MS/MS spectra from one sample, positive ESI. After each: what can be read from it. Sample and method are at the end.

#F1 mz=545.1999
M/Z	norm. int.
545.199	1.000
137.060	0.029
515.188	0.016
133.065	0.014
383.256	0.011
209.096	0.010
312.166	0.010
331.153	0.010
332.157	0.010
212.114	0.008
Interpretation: No annotation. Energy setting: 27.5.

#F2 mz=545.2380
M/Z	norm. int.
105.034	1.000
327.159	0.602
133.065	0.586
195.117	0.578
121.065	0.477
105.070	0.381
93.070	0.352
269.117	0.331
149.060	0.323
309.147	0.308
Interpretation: Assigned ions: 327.159 C20H23O4+, 195.117 C15H15+, 133.065 C9H9O+, 121.065 C8H9O+, 105.070 C8H9+, 105.034 C7H5O+. The ion is C29H37O10+. Estimated probability 1.00. Energy setting: 27.5.

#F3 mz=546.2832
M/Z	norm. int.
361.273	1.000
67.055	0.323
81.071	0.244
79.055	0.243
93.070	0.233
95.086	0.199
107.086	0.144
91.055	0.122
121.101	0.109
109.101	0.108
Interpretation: Main product ions: 361.273 C23H37O3+, 81.071 C6H9+, 79.055 C6H7+, 67.055 C5H7+. The ion is C26H45NO9P+. Likely class: Glycerophospholipids. Estimated probability 0.99. Energy setting: 27.5.

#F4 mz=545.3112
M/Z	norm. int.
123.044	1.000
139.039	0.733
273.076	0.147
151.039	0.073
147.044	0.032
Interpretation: Assigned ions: 139.039 C7H7O3+, 123.044 C7H7O2+. The ion is C31H45O8+. Estimated probability 0.98. Energy setting: 27.5.
Ranked candidates for C31H44O8 [M+H]+: CCCCCCCCCCCCCCCC(=O)OC1Cc2c(O)cc(O)cc2OC1c1cc(O)c(O)c(O)c1: 0.20 | other: 0.80

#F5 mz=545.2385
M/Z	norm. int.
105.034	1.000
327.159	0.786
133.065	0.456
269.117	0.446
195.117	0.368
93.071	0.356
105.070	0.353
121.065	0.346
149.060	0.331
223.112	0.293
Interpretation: Peaks explained: 327.159 C20H23O4+, 105.034 C7H5O+. Likely formula C29H36O10 ([M+H]+, ion C29H37O10+). Estimated probability 0.80. Energy setting: 27.5.

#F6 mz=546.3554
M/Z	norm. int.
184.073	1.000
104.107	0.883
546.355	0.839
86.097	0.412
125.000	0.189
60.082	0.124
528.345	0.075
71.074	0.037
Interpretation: LPC 20:3, C28H52NO7P, [M+H]+; lysophosphatidylcholine by its class-specific fragments. Energy setting: 27.5.

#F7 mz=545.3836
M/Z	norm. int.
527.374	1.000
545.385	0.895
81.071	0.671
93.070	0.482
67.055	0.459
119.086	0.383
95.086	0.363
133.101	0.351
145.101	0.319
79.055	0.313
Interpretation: Assigned ions: 527.374 C33H51O5+, 81.071 C6H9+. The ion is C33H53O6+. Estimated probability 0.94. Energy setting: 27.5.

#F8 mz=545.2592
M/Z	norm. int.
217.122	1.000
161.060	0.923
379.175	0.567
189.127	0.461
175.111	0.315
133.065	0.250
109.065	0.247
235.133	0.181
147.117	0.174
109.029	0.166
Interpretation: Peaks explained: 217.122 C14H17O2+, 161.060 C10H9O2+. The ion is C26H41O12+. Estimated probability 0.90. Energy setting: 27.5.

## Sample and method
Study organism: Taxus wallichiana var. chinensis
Instrument: Q Exactive
Data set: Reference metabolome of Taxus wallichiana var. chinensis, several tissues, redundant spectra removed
